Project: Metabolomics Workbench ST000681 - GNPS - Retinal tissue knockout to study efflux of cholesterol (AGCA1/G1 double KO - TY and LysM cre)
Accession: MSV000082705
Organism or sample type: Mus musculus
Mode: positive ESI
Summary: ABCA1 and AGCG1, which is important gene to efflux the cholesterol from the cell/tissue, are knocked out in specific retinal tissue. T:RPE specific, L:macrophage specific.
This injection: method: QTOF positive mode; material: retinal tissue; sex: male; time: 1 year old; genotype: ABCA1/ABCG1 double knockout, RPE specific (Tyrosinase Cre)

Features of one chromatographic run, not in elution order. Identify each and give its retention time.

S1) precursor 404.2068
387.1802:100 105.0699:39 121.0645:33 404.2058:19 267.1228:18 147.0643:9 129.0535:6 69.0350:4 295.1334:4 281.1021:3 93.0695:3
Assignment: Likely formula C22H26O6 ([M+NH4]+, ion C22H30NO6+). Estimated probability 0.99. Eluted at 0.54 min.
Peak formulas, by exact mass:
- 105.0699: C8H9+
- 121.0645: C8H9O+
- 129.0535: C6H9O3+
- 147.0643: C6H11O4+
- 267.1228: C14H19O5+
- 387.1802: C22H27O6+ loss of NH3
- 404.2058: precursor
Candidates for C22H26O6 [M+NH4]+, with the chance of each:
- Cc1ccc(C2OC3COC(c4ccc(C)cc4)OC3C(C(O)CO)O2)cc1: 0.47
- Cc1cccc(C2OC3COC(c4cccc(C)c4)OC3C(C(O)CO)O2)c1: 0.06
- Cc1ccccc1C1OC2COC(c3ccccc3C)OC2C(C(O)CO)O1: 0.05
- Cc1ccc(C2OCC(C3OC(c4ccc(C)cc4)OC3C(O)CO)O2)cc1: 0.04
- something else: 0.38

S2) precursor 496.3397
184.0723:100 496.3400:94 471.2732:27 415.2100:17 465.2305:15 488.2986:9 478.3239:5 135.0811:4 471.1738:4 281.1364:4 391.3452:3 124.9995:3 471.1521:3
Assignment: Composition C24H51NO7P+; not identified further. Estimated probability 0.98. Eluted at 1.37 min.
Peak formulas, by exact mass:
- 184.0723: C5H15NO4P+
- 496.3400: precursor

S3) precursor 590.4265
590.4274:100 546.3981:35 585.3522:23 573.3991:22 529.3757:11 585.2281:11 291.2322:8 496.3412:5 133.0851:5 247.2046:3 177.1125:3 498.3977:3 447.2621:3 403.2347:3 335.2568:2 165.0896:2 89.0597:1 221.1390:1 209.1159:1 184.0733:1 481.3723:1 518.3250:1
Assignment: Composition C31H60NO9+; not identified further. Estimated probability 0.90. Eluted at 1.38 min.
Peak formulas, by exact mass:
- 209.1159: C12H17O3+
- 247.2046: C17H27O+
- 291.2322: C19H31O2+
- 403.2347: C20H35O8+
- 447.2621: C22H39O9+
- 529.3757: C29H53O8+ loss of C2H7NO
- 546.3981: C29H56NO8+ loss of C2H4O
- 573.3991: C31H57O9+ loss of NH3
- 590.4274: precursor

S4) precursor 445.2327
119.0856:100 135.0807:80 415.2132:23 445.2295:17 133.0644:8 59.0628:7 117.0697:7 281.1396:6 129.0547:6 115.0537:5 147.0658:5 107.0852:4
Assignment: Composition C24H33N2O6+; not identified further. This ion alone may not settle the call. Estimated probability 0.93. Eluted at 0.56 min.
Peak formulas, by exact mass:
- 107.0852: C8H11+
- 115.0537: C9H7+
- 117.0697: C9H9+
- 119.0856: C9H11+
- 129.0547: C6H9O3+
- 133.0644: C9H9O+
- 135.0807: C9H11O+
- 147.0658: C6H11O4+
- 281.1396: C15H21O5+
- 445.2295: precursor

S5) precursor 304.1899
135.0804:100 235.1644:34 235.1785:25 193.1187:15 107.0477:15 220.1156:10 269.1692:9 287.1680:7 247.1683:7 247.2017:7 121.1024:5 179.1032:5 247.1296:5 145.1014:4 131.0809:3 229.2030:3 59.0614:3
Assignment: Composition C18H26NO3+; not identified further. Estimated probability 0.93. Eluted at 1.27 min.
Peak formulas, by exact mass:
- 121.1024: C9H13+
- 135.0804: C9H11O+
- 247.1683: C16H23O2+ loss of C2H3NO
Candidates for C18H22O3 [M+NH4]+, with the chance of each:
- 4-[2-[4-(2-hydroxypropoxy)phenyl]propan-2-yl]phenol, CC(O)COc1ccc(C(C)(C)c2ccc(O)cc2)cc1: 0.21
- something else: 0.79

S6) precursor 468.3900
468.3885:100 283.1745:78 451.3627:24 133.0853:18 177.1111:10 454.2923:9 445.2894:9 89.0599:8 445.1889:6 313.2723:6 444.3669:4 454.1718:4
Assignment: Likely formula C24H50O7 ([M+NH4]+, ion C24H54NO7+). Likely class: Organooxygen compounds. Estimated probability 0.96. Eluted at 1.63 min.
Peak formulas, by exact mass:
- 283.1745: C12H27O7+
- 451.3627: C24H51O7+ loss of NH3
- 468.3885: precursor
Candidates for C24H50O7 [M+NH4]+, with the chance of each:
- Hexaethylene glycol monododecyl ether, CCCCCCCCCCCCOCCOCCOCCOCCOCCOCCO: 0.45
- CCCCCCCCCCC(C)OCCOCCOCCOCCOCCOCCO (in silico): 0.04
- CCCCCCCC(CCCC)OCCOCCOCCOCCOCCOCCO: 0.03
- something else: 0.48

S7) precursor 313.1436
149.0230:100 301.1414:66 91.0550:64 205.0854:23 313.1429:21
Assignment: Composition C19H21O4+; not identified further. Estimated probability 1.00. Eluted at 1.11 min.
Peak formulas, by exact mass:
- 91.0550: C7H7+
- 149.0230: C8H5O3+
- 205.0854: C12H13O3+
- 313.1429: precursor

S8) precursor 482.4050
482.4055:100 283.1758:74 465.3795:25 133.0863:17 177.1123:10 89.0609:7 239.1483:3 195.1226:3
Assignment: Likely formula C25H52O7 ([M+NH4]+, ion C25H56NO7+). Likely class: Organooxygen compounds. Estimated probability 0.94. Eluted at 2.02 min.
Peak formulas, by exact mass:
- 239.1483: C10H23O6+
- 283.1758: C12H27O7+
- 465.3795: C25H53O7+ loss of NH3
- 482.4055: precursor
Candidates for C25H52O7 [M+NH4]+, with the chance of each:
- CCCCCCCCCCCCCOCCOCCOCCOCCOCCOCCO: 0.22
- CCCCCCCCCCCC(C)OCCOCCOCCOCCOCCOCCO (in silico): 0.10
- something else: 0.68

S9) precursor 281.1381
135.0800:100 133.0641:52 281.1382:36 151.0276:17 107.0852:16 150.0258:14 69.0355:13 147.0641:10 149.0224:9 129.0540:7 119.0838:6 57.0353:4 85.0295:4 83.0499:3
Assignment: Composition C15H21O5+; not identified further. Estimated probability 0.99. Eluted at 0.71 min.
Peak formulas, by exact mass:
- 107.0852: C8H11+
- 129.0540: C6H9O3+
- 133.0641: C9H9O+
- 135.0800: C9H11O+
- 147.0641: C6H11O4+
- 149.0224: C8H5O3+
- 281.1382: precursor

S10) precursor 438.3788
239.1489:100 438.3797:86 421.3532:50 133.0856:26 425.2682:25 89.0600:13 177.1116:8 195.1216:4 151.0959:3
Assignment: Likely formula C23H48O6 ([M+NH4]+, ion C23H52NO6+). Likely class: Organooxygen compounds. Estimated probability 0.97. Eluted at 2.14 min.
Peak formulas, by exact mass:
- 195.1216: C8H19O5+
- 239.1489: C10H23O6+
- 421.3532: C23H49O6+ loss of NH3
- 438.3797: precursor
Candidates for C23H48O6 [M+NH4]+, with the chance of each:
- 2-[2-[2-[2-(2-tridecoxyethoxy)ethoxy]ethoxy]ethoxy]ethanol, CCCCCCCCCCCCCOCCOCCOCCOCCOCCO: 0.20
- CCCCCCCCCCCC(C)OCCOCCOCCOCCOCCO (in silico): 0.08
- CC(C)CC(C)CCCC(C)CCOCCOCCOCCOCCOCCO: 0.03
- something else: 0.69

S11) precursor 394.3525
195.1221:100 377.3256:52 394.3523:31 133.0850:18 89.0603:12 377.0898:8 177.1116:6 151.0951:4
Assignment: Likely formula C21H44O5 ([M+NH4]+, ion C21H48NO5+). Likely class: Organooxygen compounds. Estimated probability 0.95. Eluted at 2.13 min.
Peak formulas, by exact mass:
- 195.1221: C8H19O5+
- 377.3256: C21H45O5+ loss of NH3
- 394.3523: precursor
Candidates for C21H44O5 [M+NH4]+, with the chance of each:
- 2-[2-[2-(2-tridecoxyethoxy)ethoxy]ethoxy]ethanol, CCCCCCCCCCCCCOCCOCCOCCOCCO: 0.26
- 2-[2-[2-[2-(11-methyldodecoxy)ethoxy]ethoxy]ethoxy]ethanol, CC(C)CCCCCCCCCCOCCOCCOCCOCCO: 0.03
- something else: 0.71

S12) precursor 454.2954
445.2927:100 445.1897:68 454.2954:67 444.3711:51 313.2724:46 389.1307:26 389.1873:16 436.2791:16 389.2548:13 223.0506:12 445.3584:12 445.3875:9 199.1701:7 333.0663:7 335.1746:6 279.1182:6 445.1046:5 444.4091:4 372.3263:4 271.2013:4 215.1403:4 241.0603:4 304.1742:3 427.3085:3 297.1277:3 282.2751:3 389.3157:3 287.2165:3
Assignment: Level 3: LPE 16:0 | C21H44NO7P | [M+H]+. Eluted at 1.62 min.
Peak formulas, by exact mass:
- 199.1701: C12H23O2+
- 223.0506: C11H12O3P+
- 313.2724: C19H37O3+
- 436.2791: C21H43NO6P+ loss of H2O
- 454.2954: precursor

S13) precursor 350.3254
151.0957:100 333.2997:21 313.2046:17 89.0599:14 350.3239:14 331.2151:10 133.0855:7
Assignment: Likely formula C19H40O4 ([M+NH4]+, ion C19H44NO4+). Likely class: Organooxygen compounds. Estimated probability 0.97. Eluted at 2.21 min.
Peak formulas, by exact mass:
- 151.0957: C6H15O4+
- 333.2997: C19H41O4+ loss of NH3
- 350.3239: precursor
Candidates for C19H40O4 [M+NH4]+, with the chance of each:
- 2-[2-(2-tridecoxyethoxy)ethoxy]ethanol, CCCCCCCCCCCCCOCCOCCOCCO: 0.50
- something else: 0.50

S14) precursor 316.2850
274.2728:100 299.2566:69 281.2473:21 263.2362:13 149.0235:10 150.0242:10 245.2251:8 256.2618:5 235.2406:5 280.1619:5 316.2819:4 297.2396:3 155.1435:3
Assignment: Composition C18H38NO3+; not identified further. Likely class: Fatty Acyls. Estimated probability 1.00. Eluted at 1.15 min.
Peak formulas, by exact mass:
- 235.2406: C17H31+ loss of CH7NO3
- 245.2251: C18H29+ loss of H9NO3
- 256.2618: C16H34NO+ loss of C2H4O2
- 263.2362: C18H31O+ loss of 2 H2O + NH3
- 274.2728: C16H36NO2+ loss of C2H2O
- 281.2473: C18H33O2+ loss of H2O + NH3
- 299.2566: C18H35O3+ loss of NH3
- 316.2819: precursor
